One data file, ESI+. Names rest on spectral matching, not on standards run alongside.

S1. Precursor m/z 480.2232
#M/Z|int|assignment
93.0336|11|C6H5O+
106.0414|7|
121.0648|13|C8H9O+
125.0598|7|C7H9O2+
149.0599|37|C9H9O2+
150.0631|4|
153.0911|13|C9H13O2+
177.0548|34|C10H9O3+
178.0581|4|
181.0860|27|C10H13O3+
209.0810|100|C11H13O4+
210.0847|15|
Assignment: Likely formula C24H30O9 ([M+NH4]+, ion C24H34NO9+). Eluted at 141 s.

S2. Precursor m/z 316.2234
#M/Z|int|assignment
86.0966|71|C5H12N+
109.0285|5|C6H5O2+
132.1020|19|C6H14NO2+
143.1180|100|C7H15N2O+
144.1217|7|
146.0600|4|C9H8NO+
146.1177|68|C7H16NO2+
147.1212|7|
157.1338|28|C8H17N2O+
171.1129|31|C8H15N2O2+
185.1288|9|C9H17N2O2+
245.1856|4|C12H25N2O3+ (loss of C3H5NO)
Assignment: Likely formula C15H29N3O4 ([M+H]+, ion C15H30N3O4+). Eluted at 146 s.

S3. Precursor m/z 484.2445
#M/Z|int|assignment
145.0285|19|C9H5O2+
163.0391|32|C9H7O3+
177.0547|75|C10H9O3+
178.0583|10|
210.0844|5|
220.0970|13|C12H14NO3+
233.1287|5|C13H17N2O2+
234.1125|100|C13H16NO3+
235.1159|15|
251.1388|12|C13H19N2O3+
291.1687|6|C16H23N2O3+
304.2014|5|C17H26N3O2+
305.1848|20|C17H25N2O3+
306.1889|5|
308.1964|18|C16H26N3O3+
322.2124|69|C17H28N3O3+
323.2155|16|
484.2442|44|precursor
Assignment: Composition C26H34N3O6+; not identified further. Eluted at 144 s.

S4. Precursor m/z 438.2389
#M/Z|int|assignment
119.0492|6|C8H7O+
147.0441|85|C9H7O2+
148.0475|7|
203.1180|6|C12H15N2O+
204.1021|100|C12H14NO2+
205.1056|16|
206.1182|12|
218.1178|5|
221.1287|12|C12H17N2O2+
274.1913|6|C16H24N3O+
275.1747|23|C16H23N2O2+
276.1786|5|
292.2016|72|C16H26N3O2+
293.2046|16|
294.2169|7|
323.0916|4|
409.0980|5|
438.2373|38|precursor
Assignment: Tentative: Dicoumaroyl Spermidine (C25H31N3O4, [M+H]+), O=C(C=Cc1ccc(O)cc1)NCCCCNCCCNC(=O)C=Cc1ccc(O)cc1, or a close isomer. Eluted at 143 s.

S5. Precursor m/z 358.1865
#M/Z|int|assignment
86.0966|4|
161.0962|100|C11H13O+
162.0996|14|
179.1068|20|C11H15O2+
Assignment: Likely formula C17H24O7 ([M+NH4]+, ion C17H28NO7+). Eluted at 141 s.

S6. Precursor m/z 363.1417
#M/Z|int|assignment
86.0964|1|
147.0445|1|C9H7O2+
164.0742|1|
173.1293|1|
185.0421|2|C6H10NaO5+
203.0526|22|C6H12NaO6+
204.0564|2|
363.1418|100|precursor
Assignment: Likely formula C17H24O7 ([M+Na]+, ion C17H24NaO7+). Eluted at 141 s.

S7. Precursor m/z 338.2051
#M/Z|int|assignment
81.0337|3|C5H5O+
85.0285|3|C4H5O2+
86.0966|2|C5H12N+
109.0285|6|C6H5O2+
114.1279|8|C7H16N+
121.0285|17|C7H5O2+
145.0285|10|C9H5O2+
147.0442|4|C9H7O2+
151.0392|9|C8H7O3+
164.0166|19|
177.0547|35|C10H9O3+
178.0590|3|
213.0072|2|
219.0214|3|
236.0370|3|
237.0281|2|
321.1025|2|
338.2050|100|precursor
Assignment: Likely formula C15H29N3O4 ([M+Na]+, ion C15H29N3NaO4+). Another ion of the same compound would help confirm this. Eluted at 146 s.

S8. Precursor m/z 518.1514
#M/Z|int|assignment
85.0286|15|C4H5O2+
97.0285|8|C5H5O2+
99.0441|5|C5H7O2+
103.0391|21|C4H7O3+
109.0285|6|C6H5O2+
110.0601|5|C6H8NO+
127.0391|32|C6H7O3+
145.0497|15|C6H9O4+
163.0603|7|C6H11O5+
166.0501|6|C8H8NO3+
194.0450|100|C9H8NO4+
195.0484|11|
Assignment: Composition C21H28NO14+; not identified further. Eluted at 147 s.

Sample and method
Organism: Zea mays
Instrument: Q-Exactive
Preparation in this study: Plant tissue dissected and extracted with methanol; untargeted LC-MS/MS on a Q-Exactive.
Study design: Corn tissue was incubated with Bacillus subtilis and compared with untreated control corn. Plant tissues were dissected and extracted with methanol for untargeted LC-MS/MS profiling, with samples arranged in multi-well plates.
Material: corn plant tissue
Extract: methanol
Treatment: untreated control
Data set: Corn-Bacillus Interaction V
Keywords: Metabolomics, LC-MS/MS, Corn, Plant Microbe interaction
